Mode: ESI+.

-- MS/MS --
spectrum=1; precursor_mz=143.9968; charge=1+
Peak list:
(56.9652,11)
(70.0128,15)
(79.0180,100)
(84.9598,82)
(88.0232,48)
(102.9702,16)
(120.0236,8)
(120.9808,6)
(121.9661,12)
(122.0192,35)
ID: Unknown. RT 167 s.

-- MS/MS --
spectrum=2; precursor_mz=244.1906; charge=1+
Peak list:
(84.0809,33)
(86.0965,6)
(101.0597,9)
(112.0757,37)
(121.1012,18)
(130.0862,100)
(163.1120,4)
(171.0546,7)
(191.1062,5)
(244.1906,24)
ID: Likely formula C13H25NO3 ([M+H]+, ion C13H26NO3+). RT 172 s.
Peak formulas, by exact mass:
- 244.1906 C13H26NO3+ precursor
- 163.1120 C11H15O+ (C2H11NO2 lost)
- 130.0862 C6H12NO2+
- 121.1012 C9H13+
- 112.0757 C6H10NO+
- 101.0597 C5H9O2+
- 86.0965 C5H12N+
- 84.0809 C5H10N+

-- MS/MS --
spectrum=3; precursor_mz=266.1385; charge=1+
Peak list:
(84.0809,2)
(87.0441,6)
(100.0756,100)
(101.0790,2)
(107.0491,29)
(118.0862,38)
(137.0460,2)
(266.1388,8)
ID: Composition C14H20NO4+; not identified further. RT 171 s.
Peak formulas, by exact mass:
- 266.1388 C14H20NO4+ precursor
- 118.0862 C5H12NO2+
- 107.0491 C7H7O+
- 100.0756 C5H10NO+
- 87.0441 C4H7O2+

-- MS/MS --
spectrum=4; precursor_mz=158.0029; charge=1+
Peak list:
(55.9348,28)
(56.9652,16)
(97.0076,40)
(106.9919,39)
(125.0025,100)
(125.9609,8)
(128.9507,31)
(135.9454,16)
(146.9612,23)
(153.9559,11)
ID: Unassigned. RT 173 s.

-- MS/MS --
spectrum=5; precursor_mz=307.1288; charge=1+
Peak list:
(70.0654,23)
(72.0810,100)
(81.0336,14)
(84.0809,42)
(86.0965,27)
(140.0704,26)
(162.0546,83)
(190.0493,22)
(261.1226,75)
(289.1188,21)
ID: Not annotated. RT 167 s.

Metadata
Source: Mus musculus
Acquired on: Q Exactive
Preparation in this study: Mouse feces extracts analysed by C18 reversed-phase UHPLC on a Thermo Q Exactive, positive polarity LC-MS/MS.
This injection: material: feces; medium: normal chow diet; genotype: Fpr1 knockout
Dataset: SEED - Fpr1
MassIVE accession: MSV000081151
